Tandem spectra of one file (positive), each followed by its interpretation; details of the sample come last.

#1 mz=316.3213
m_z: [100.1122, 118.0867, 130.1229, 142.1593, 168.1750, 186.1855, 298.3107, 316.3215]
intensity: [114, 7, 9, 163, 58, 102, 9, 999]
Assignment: Ion C19H42NO2+, likely [M+H]+ of C19H41NO2; structure open. Confidence 0.99. RT 4.6 min.
Annotated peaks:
  100.1122 C6H14N+
  118.0867 C5H12NO2+
  130.1229 C7H16NO+
  142.1593 C9H20N+
  168.1750 C11H22N+
  186.1855 C11H24NO+
  298.3107 C19H40NO+ loss of H2O
  316.3215 precursor
Chance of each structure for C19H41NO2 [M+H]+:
  1-(dibutylamino)-3-octoxypropan-2-ol, CCCCCCCCOCC(O)CN(CCCC)CCCC, p=0.41
  not listed, p=0.59

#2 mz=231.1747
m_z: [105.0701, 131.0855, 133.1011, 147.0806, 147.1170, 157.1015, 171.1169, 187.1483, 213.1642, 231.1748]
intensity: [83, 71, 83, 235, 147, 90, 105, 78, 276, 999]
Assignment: Ion formula C16H23O+; adduct and structure open. Confidence 1.00. RT 4.0 min.
Annotated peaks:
  105.0701 C8H9+
  131.0855 C10H11+
  133.1011 C10H13+ loss of C6H10O
  147.0806 C10H11O+ loss of C6H12
  147.1170 C11H15+ loss of C5H8O
  157.1015 C12H13+ loss of C4H10O
  171.1169 C13H15+ loss of C3H8O
  187.1483 C14H19+ loss of C2H4O
  213.1642 C16H21+ loss of H2O
  231.1748 precursor

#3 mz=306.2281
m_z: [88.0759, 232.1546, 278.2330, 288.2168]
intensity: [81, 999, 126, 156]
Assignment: Ion C15H32NO5+, likely [M+H]+ of C15H31NO5; structure open. Likely class: Organooxygen compounds. Confidence 0.96. RT 3.5 min.
Annotated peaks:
  88.0759 C4H10NO+
  232.1546 C11H22NO4+ loss of C4H10O
  278.2330 C14H32NO4+ loss of CO
  288.2168 C15H30NO4+ loss of H2O
Chance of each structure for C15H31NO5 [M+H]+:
  CCCCOCC(O)CN(C=O)CC(O)COCCCC (in silico), p=0.16
  not listed, p=0.84

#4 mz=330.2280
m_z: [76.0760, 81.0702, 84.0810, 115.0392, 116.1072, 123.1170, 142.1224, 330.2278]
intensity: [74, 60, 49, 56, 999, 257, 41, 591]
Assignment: Ion C17H32NO5+, likely [M+H]+ of C17H31NO5; structure open. Likely class: Fatty Acyls. Confidence 0.97. RT 2.5 min.
Annotated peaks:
  76.0760 C3H10NO+
  81.0702 C6H9+
  84.0810 C5H10N+
  115.0392 C5H7O3+
  116.1072 C6H14NO+
  123.1170 C9H15+
  142.1224 C8H16NO+
  330.2278 precursor
Chance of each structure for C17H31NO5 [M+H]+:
  COCCN1C(C)(C)CC(OC(=O)CCCC(=O)O)CC1(C)C (in silico), p=0.09
  COCCN1C(C)(C)CC(OC(=O)CCC(=O)OC)CC1(C)C (in silico), p=0.06
  not listed, p=0.85

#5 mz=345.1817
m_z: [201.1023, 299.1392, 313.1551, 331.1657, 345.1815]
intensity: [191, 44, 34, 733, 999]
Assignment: Ion C19H25N2O4+, likely [M+H]+ of C19H24N2O4; structure open. Confidence 0.97. RT 2.9 min.
Annotated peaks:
  201.1023 C12H13N2O+
  299.1392 C17H19N2O3+ loss of C2H6O
  313.1551 C18H21N2O3+ loss of CH4O
  331.1657 C18H23N2O4+ loss of CH2
  345.1815 precursor

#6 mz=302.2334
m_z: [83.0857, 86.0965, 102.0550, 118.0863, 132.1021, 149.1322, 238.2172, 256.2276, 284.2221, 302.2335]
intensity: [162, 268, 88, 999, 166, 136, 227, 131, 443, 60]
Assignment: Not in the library, but it fragments like 3-hydroxydecanoyl valine (CCCCCCCC(O)CC(=O)NC(C(=O)O)C(C)C) offset by +14.0157 = +CH2. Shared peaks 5, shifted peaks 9. That gives C16H31NO4 ([M+H]+). Suggests one more CH2 (methylated form or homolog). The formula is firmer than the structure. RT 4.2 min.
Annotated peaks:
  83.0857 C6H11+
  86.0965 C5H12N+
  118.0863 C5H12NO2+
  132.1021 C6H14NO2+
  149.1322 C11H17+
  238.2172 C15H28NO+ loss of CH2O2 + H2O
  256.2276 C15H30NO2+ loss of CH2O2
  284.2221 C16H30NO3+ loss of H2O
  302.2335 precursor

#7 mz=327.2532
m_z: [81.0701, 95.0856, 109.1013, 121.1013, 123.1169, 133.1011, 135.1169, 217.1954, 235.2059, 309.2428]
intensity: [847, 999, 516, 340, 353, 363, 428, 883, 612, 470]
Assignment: Ion formula C19H35O4+; adduct and structure open. Confidence 1.00. RT 4.2 min.
Annotated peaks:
  81.0701 C6H9+
  95.0856 C7H11+
  109.1013 C8H13+
  121.1013 C9H13+
  123.1169 C9H15+
  133.1011 C10H13+
  135.1169 C10H15+
  217.1954 C16H25+
  235.2059 C16H27O+ loss of C3H8O3
  309.2428 C19H33O3+ loss of H2O

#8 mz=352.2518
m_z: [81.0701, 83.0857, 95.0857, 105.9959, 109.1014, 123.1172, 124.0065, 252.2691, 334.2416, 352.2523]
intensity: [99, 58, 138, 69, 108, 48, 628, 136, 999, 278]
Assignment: Ion C17H38NO4S+, likely [M+H]+ of C17H37NO4S; structure open. Likely class: Organic sulfonic acids and derivatives. Confidence 0.99. RT 4.5 min.
Annotated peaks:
  81.0701 C6H9+
  83.0857 C6H11+
  95.0857 C7H11+
  105.9959 C2H4NO2S+
  109.1014 C8H13+
  123.1172 C9H15+
  124.0065 C2H6NO3S+
  252.2691 C17H34N+ loss of H4O4S
  334.2416 C17H36NO3S+ loss of H2O
  352.2523 precursor
Chance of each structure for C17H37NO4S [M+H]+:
  Capnine, CC(C)CCCCCCCCCCCC(O)C(N)CS(=O)(=O)O, p=0.30
  CCCCCCCCCCCCCCC(O)C(N)CS(=O)(=O)O (in silico), p=0.08
  not listed, p=0.62

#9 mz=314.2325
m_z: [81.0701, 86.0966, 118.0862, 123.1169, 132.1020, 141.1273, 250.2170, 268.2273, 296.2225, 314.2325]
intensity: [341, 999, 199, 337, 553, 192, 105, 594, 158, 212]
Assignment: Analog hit: 3-hydroxydecanoyl leucine | CCCCCCCC(O)CC(=O)NC(CC(C)C)C(=O)O | [M+H]+ | delta +12.0000 | +C. 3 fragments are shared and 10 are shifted. Ion C17H32NO4+, neutral C17H31NO4. The formula is firmer than the structure. RT 4.4 min.
Annotated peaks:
  81.0701 C6H9+
  86.0966 C5H12N+
  123.1169 C9H15+
  132.1020 C6H14NO2+
  250.2170 C16H28NO+ loss of CH2O2 + H2O
  268.2273 C16H30NO2+ loss of CH2O2
  296.2225 C17H30NO3+ loss of H2O
  314.2325 precursor

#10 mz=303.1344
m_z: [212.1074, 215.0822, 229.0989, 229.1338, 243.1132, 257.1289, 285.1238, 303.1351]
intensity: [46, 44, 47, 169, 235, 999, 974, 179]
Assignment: Ion formula C16H19N2O4+; adduct and structure open. Confidence 1.00. RT 3.1 min.
Annotated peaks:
  212.1074 C14H14NO+ loss of C2H5NO3
  215.0822 C12H11N2O2+ loss of C4H8O2
  229.1338 C14H17N2O+ loss of C2H2O3
  243.1132 C14H15N2O2+ loss of C2H4O2
  257.1289 C15H17N2O2+ loss of CH2O2
  285.1238 C16H17N2O3+ loss of H2O
  303.1351 precursor

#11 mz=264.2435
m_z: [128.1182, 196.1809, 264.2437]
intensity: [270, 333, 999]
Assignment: Ion C16H30N3+, likely [M+H]+ of C16H29N3; structure open. Confidence 0.91. RT 4.1 min.
Annotated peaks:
  128.1182 C6H14N3+
  196.1809 C11H22N3+ loss of C5H8
  264.2437 precursor
Chance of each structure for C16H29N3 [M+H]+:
  1,2,3-tris(3-methylbut-2-enyl)guanidine, CC(C)=CCN=C(NCC=C(C)C)NCC=C(C)C, p=0.21
  CC(C)=CCNC(=N)N(CC=C(C)C)CC=C(C)C (in silico), p=0.13
  not listed, p=0.66

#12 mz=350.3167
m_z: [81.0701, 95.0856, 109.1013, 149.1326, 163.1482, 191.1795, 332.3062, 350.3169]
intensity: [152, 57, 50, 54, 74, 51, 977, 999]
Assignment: Ion C21H40N3O+, likely [M+H]+ of C21H39N3O; structure open. Likely class: Prenol lipids. Confidence 0.89. RT 4.3 min.
Annotated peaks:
  81.0701 C6H9+
  95.0856 C7H11+
  109.1013 C8H13+
  149.1326 C11H17+
  163.1482 C12H19+
  191.1795 C14H23+
  332.3062 C21H38N3+ loss of H2O
  350.3169 precursor

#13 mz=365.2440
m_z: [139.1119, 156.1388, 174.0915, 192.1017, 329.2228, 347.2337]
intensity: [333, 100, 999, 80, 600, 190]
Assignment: Ion C20H33N2O4+, likely [M+H]+ of C20H32N2O4; structure open. Confidence 0.70. RT 3.4 min.
Annotated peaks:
  139.1119 C9H15O+
  156.1388 C9H18NO+
  174.0915 C11H12NO+
  192.1017 C11H14NO2+
  329.2228 C20H29N2O2+ loss of 2 H2O
  347.2337 C20H31N2O3+ loss of H2O

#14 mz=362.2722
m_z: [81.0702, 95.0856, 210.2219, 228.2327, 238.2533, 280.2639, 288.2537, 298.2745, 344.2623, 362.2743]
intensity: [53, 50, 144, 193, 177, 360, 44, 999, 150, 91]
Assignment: Ion C19H40NO3S+, likely [M+H]+ of C19H39NO3S; structure open. Confidence 0.98. RT 4.5 min.
Annotated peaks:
  81.0702 C6H9+
  95.0856 C7H11+
  210.2219 C14H28N+
  228.2327 C14H30NO+
  238.2533 C16H32N+
  280.2639 C18H34NO+ loss of CH6O2S
  288.2537 C16H34NO3+ loss of C3H6S
  298.2745 C18H36NO2+ loss of CH4OS
  344.2623 C19H38NO2S+ loss of H2O
  362.2743 precursor

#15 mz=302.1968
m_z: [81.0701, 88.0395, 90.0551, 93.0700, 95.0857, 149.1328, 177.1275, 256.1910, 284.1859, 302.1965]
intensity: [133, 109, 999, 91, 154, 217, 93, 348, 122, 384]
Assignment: Ion C15H28NO5+, likely [M+H]+ of C15H27NO5; structure open. Confidence 0.97. RT 3.8 min.
Annotated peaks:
  81.0701 C6H9+
  88.0395 C3H6NO2+
  90.0551 C3H8NO2+
  93.0700 C7H9+
  95.0857 C7H11+
  149.1328 C11H17+
  177.1275 C12H17O+
  256.1910 C14H26NO3+ loss of CH2O2
  284.1859 C15H26NO4+ loss of H2O
  302.1965 precursor

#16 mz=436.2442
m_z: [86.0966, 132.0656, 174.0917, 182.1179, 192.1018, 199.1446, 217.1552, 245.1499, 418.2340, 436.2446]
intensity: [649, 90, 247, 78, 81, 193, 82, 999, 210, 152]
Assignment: Ion C22H34N3O6+, likely [M+H]+ of C22H33N3O6; structure open. Confidence 0.96. RT 3.0 min.
Annotated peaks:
  86.0966 C5H12N+
  132.0656 C5H10NO3+
  174.0917 C11H12NO+
  182.1179 C10H16NO2+
  192.1018 C11H14NO2+
  199.1446 C10H19N2O2+
  217.1552 C10H21N2O3+
  245.1499 C11H21N2O4+
  418.2340 C22H32N3O5+ loss of H2O
  436.2446 precursor

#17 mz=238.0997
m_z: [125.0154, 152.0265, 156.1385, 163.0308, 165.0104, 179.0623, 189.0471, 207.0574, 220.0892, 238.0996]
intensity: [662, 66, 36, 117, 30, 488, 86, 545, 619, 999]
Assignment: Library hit: Ketamine; C13H16ClNO; [M+H]+; CNC1(c2ccccc2Cl)CCCCC1=O. Compound class: Benzene and substituted derivatives. RT 2.5 min.
Annotated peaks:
  125.0154 C7H6Cl+ chlorobenzyl
  152.0265 C8H7ClN+ loss of C5H10O
  163.0308 C10H8Cl+ loss of C3H9NO
  179.0623 C11H12Cl+ loss of C2H5NO
  189.0471 C12H10Cl+ loss of CH7NO
  207.0574 C12H12ClO+ loss of CH5N
  220.0892 C13H15ClN+ loss of H2O
  238.0996 precursor

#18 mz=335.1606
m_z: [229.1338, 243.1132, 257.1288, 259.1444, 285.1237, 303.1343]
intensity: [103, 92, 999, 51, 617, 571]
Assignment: Ion C17H23N2O5+, likely [M+H]+ of C17H22N2O5; structure open. Confidence 0.93. RT 3.1 min.
Annotated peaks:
  229.1338 C14H17N2O+
  243.1132 C14H15N2O2+ loss of C3H8O3
  257.1288 C15H17N2O2+ loss of C2H6O3
  259.1444 C15H19N2O2+ loss of C2H4O3
  285.1237 C16H17N2O3+ loss of CH6O2
  303.1343 C16H19N2O4+ loss of CH4O

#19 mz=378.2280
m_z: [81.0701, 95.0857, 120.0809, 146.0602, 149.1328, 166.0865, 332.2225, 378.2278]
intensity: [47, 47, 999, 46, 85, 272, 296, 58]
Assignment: Ion C21H32NO5+, likely [M+H]+ of C21H31NO5; structure open. Likely class: Carboxylic acids and derivatives. Confidence 0.97. RT 4.5 min.
Annotated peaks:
  81.0701 C6H9+
  95.0857 C7H11+
  120.0809 C8H10N+
  146.0602 C9H8NO+
  149.1328 C11H17+
  166.0865 C9H12NO2+
  332.2225 C20H30NO3+ loss of CH2O2
  378.2278 precursor

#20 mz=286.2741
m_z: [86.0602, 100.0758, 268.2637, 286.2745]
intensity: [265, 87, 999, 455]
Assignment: Ion C17H36NO2+, likely [M+H]+ of C17H35NO2; structure open. Confidence 0.89. RT 4.4 min.
Annotated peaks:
  86.0602 C4H8NO+
  100.0758 C5H10NO+
  268.2637 C17H34NO+ loss of H2O
  286.2745 precursor

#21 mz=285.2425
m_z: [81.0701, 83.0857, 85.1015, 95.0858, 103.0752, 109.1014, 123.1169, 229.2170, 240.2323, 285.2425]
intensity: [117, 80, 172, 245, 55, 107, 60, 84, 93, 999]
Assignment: Ion formula C17H33O3+; adduct and structure open. Confidence 1.00. RT 4.3 min.
Annotated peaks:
  81.0701 C6H9+
  83.0857 C6H11+
  85.1015 C6H13+
  95.0858 C7H11+
  103.0752 C5H11O2+
  109.1014 C8H13+
  123.1169 C9H15+
  229.2170 C14H29O2+ loss of C3H4O
  285.2425 precursor

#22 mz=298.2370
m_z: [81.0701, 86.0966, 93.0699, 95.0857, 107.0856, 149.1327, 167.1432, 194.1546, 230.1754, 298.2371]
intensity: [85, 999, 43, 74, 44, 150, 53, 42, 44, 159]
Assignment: Ion formula C17H32NO3+; adduct and structure open. Confidence 1.00. RT 4.4 min.
Annotated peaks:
  81.0701 C6H9+
  86.0966 C5H12N+
  93.0699 C7H9+
  95.0857 C7H11+
  107.0856 C8H11+
  149.1327 C11H17+
  167.1432 C11H19O+
  194.1546 C12H20NO+
  230.1754 C12H24NO3+ loss of C5H8
  298.2371 precursor

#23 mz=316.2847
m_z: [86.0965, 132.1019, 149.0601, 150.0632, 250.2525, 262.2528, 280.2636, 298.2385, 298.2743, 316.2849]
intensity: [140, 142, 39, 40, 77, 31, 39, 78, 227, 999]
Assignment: Ion C18H38NO3+, likely [M+H]+ of C18H37NO3; structure open. Confidence 0.83. RT 4.3 min.
Annotated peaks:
  86.0965 C5H12N+
  132.1019 C6H14NO2+
  250.2525 C17H32N+ loss of CH6O3
  262.2528 C18H32N+ loss of 3 H2O
  280.2636 C18H34NO+ loss of 2 H2O
  298.2743 C18H36NO2+ loss of H2O
  316.2849 precursor
Chance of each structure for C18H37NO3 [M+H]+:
  Prosopine, CC(O)CCCCCCCCCCC1CCC(O)C(CO)N1, p=0.16
  not listed, p=0.84

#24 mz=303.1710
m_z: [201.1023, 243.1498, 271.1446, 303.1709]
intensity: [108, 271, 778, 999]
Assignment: Ion C17H23N2O3+, likely [M+H]+ of C17H22N2O3; structure open. Confidence 0.96. RT 2.7 min.
Annotated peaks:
  201.1023 C12H13N2O+
  243.1498 C15H19N2O+ loss of C2H4O2
  271.1446 C16H19N2O2+ loss of CH4O
  303.1709 precursor

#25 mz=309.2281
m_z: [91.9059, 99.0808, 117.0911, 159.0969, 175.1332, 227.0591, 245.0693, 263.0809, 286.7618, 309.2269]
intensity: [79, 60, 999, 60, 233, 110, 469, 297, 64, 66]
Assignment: Ion C15H33O6+, likely [M+H]+ of C15H32O6; structure open. Confidence 0.91. RT 2.9 min.
Annotated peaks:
  99.0808 C6H11O+
  117.0911 C6H13O2+
  175.1332 C9H19O3+
  309.2269 precursor
Chance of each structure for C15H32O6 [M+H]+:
  PPG (5), CC(O)COC(C)COC(C)COC(C)COC(C)CO, p=0.19
  OCCCOCCCOCCCOCCCOCCCO, p=0.17
  CC(O)COCC(C)OC(C)COCC(C)OC(C)CO, p=0.06
  not listed, p=0.58

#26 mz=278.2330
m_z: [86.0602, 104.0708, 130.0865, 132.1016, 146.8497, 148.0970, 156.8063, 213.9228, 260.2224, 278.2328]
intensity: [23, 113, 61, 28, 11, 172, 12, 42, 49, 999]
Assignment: Ion C14H32NO4+, likely [M+H]+ of C14H31NO4; structure open. Confidence 0.99. RT 3.4 min.
Annotated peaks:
  86.0602 C4H8NO+
  104.0708 C4H10NO2+
  130.0865 C6H12NO2+
  132.1016 C6H14NO2+
  148.0970 C6H14NO3+
  260.2224 C14H30NO3+ loss of H2O
  278.2328 precursor
Chance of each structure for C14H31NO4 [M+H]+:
  3-[(2-hydroxy-3-octoxypropyl)amino]propane-1,2-diol, CCCCCCCCOCC(O)CNCC(O)CO, p=0.06
  2-[(2-hydroxy-3-octoxypropyl)amino]propane-1,3-diol, CCCCCCCCOCC(O)CNC(CO)CO, p=0.05
  not listed, p=0.89

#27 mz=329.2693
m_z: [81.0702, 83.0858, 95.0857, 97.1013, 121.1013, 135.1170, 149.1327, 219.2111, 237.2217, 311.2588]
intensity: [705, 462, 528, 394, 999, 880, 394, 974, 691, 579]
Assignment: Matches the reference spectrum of MG 16:1: C19H36O4, ion [M+H]+. Compound class: monoacylglycerol. RT 4.5 min.
Annotated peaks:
  81.0702 C6H9+
  83.0858 C6H11+
  95.0857 C7H11+
  97.1013 C7H13+
  121.1013 C9H13+
  135.1170 C10H15+
  149.1327 C11H17+
  219.2111 C16H27+
  237.2217 C16H29O+ loss of C3H8O3
  311.2588 C19H35O3+ loss of H2O

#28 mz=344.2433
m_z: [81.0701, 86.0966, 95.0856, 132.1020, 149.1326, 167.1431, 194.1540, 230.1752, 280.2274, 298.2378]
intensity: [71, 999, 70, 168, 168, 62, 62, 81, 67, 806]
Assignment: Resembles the [M+H]+ spectrum of FA 12:2 amide of leucine (m/z 310.2377); the precursor differs by +H2O2. 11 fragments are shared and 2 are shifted. Likely C18H33NO5, observed as [M+H]+. Treat the relationship as a lead only. RT 4.4 min.
Annotated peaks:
  81.0701 C6H9+
  86.0966 C5H12N+
  95.0856 C7H11+
  132.1020 C6H14NO2+
  230.1752 C12H24NO3+
  298.2378 C17H32NO3+ loss of CH2O2

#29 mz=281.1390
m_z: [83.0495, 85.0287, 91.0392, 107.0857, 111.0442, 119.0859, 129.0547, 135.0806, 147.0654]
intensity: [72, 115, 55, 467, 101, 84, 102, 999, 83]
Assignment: Ion formula C15H21O5+; adduct and structure open. Confidence 0.99. RT 4.5 min.
Annotated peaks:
  83.0495 C5H7O+
  85.0287 C4H5O2+
  91.0392 C3H7O3+
  107.0857 C8H11+
  111.0442 C6H7O2+
  119.0859 C9H11+
  129.0547 C6H9O3+
  135.0806 C9H11O+
  147.0654 C6H11O4+
Chance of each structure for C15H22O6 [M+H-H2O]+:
  Cc1ccc(C2OC(CO)C(O)C(C(O)CO)O2)cc1C, p=0.09
  Cc1ccc(C2OCC(O)C(C(O)C(O)CO)O2)c(C)c1, p=0.05
  not listed, p=0.86

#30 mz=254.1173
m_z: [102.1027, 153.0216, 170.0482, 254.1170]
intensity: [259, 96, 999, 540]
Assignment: Neutral formula C11H16ClN5 ([M+H]+); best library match Proguanil, SMILES CC(C)N=C(N)N=C(N)Nc1ccc(Cl)cc1. Class: Organonitrogen compounds. RT 3.2 min.
Annotated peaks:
  102.1027 C4H12N3+
  153.0216 C7H6ClN2+
  170.0482 C7H9ClN3+ loss of C4H8N2
  254.1170 precursor

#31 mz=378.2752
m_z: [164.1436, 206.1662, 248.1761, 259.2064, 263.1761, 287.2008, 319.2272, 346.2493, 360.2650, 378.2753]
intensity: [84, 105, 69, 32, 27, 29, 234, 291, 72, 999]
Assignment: Ion C21H36N3O3+, likely [M+H]+ of C21H35N3O3; structure open. Confidence 0.98. RT 4.4 min.
Annotated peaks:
  164.1436 C11H18N+
  206.1662 C12H20N3+
  248.1761 C14H22N3O+
  259.2064 C18H27O+
  263.1761 C15H23N2O2+
  287.2008 C19H27O2+ loss of C2H9N3O
  319.2272 C20H31O3+ loss of CH5N3
  346.2493 C20H32N3O2+ loss of CH4O
  360.2650 C21H34N3O2+ loss of H2O
  378.2753 precursor

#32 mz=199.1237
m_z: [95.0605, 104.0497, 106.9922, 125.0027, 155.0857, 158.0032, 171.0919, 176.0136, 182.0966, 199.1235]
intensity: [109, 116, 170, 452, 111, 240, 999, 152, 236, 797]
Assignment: Ion formula C13H15N2+; adduct and structure open. Confidence 0.96. RT 3.3 min.
Annotated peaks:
  95.0605 C5H7N2+
  104.0497 C7H6N+ loss of C6H9N
  155.0857 C12H11+ loss of CH4N2
  171.0919 C11H11N2+ loss of C2H4
  182.0966 C13H12N+ loss of NH3
  199.1235 precursor

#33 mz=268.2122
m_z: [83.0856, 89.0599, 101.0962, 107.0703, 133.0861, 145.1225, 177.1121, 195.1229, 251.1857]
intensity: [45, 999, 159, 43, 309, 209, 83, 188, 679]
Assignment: Best structure, with high confidence: Tetraethyleneglycol monobutyl ether, CCCCOCCOCCOCCOCCO (C12H26O5, [M+NH4]+). Likely class: Organooxygen compounds. Confidence 0.92. RT 3.0 min.
Annotated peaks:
  83.0856 C6H11+
  89.0599 C4H9O2+
  101.0962 C6H13O+
  107.0703 C4H11O3+
  133.0861 C6H13O3+
  145.1225 C8H17O2+
  195.1229 C8H19O5+ loss of C4H11N
  251.1857 C12H27O5+ loss of NH3
Chance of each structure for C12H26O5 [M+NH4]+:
  Tetraethyleneglycol monobutyl ether, CCCCOCCOCCOCCOCCO, p=0.92
  not listed, p=0.08

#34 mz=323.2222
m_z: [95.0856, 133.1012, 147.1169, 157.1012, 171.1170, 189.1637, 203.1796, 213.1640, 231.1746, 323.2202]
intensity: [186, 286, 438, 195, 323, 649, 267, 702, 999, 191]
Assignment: Ion formula C19H31O4+; adduct and structure open. Confidence 1.00. RT 4.0 min.
Annotated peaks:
  95.0856 C7H11+
  133.1012 C10H13+
  147.1169 C11H15+
  157.1012 C12H13+
  171.1170 C13H15+
  189.1637 C14H21+
  203.1796 C15H23+
  213.1640 C16H21+
  231.1746 C16H23O+ loss of C3H8O3
  323.2202 precursor

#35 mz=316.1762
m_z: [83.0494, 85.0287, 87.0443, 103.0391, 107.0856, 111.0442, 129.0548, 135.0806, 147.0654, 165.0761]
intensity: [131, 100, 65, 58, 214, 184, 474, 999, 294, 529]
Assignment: Ion C15H26NO6+, likely [M+NH4]+ of C15H22O6; structure open. Confidence 0.99. RT 2.8 min.
Annotated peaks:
  83.0494 C5H7O+
  85.0287 C4H5O2+
  87.0443 C4H7O2+
  103.0391 C4H7O3+
  107.0856 C8H11+
  111.0442 C6H7O2+
  129.0548 C6H9O3+
  135.0806 C9H11O+
  147.0654 C6H11O4+
  165.0761 C6H13O5+

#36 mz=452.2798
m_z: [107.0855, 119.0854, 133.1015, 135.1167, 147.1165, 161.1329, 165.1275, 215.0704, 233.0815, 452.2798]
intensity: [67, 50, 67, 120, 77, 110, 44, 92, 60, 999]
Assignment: Ion formula C28H38NO4+; adduct and structure open. Confidence 0.99. RT 3.8 min.
Annotated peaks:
  107.0855 C8H11+
  119.0854 C9H11+
  133.1015 C10H13+
  135.1167 C10H15+
  147.1165 C11H15+
  161.1329 C12H17+
  165.1275 C11H17O+
  215.0704 C13H11O3+
  233.0815 C13H13O4+
  452.2798 precursor

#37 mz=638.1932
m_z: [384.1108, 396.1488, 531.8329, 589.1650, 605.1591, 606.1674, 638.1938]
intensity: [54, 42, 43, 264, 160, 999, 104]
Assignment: Unknown. RT 3.8 min.

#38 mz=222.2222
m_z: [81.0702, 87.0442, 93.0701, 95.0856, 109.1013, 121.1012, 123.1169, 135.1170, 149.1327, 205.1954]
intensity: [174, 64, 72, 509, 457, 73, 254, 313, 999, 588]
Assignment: Ion formula C15H28N+; adduct and structure open. Confidence 1.00. RT 3.6 min.
Annotated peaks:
  81.0702 C6H9+
  93.0701 C7H9+
  95.0856 C7H11+
  109.1013 C8H13+
  121.1012 C9H13+
  123.1169 C9H15+ loss of C6H13N
  135.1170 C10H15+ loss of C5H13N
  149.1327 C11H17+ loss of C4H11N
  205.1954 C15H25+ loss of NH3

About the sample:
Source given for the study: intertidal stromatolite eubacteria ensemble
Acquired on: Q Exactive
Preparation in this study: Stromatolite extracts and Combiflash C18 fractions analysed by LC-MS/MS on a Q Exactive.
Setting: intertidal pool
Title: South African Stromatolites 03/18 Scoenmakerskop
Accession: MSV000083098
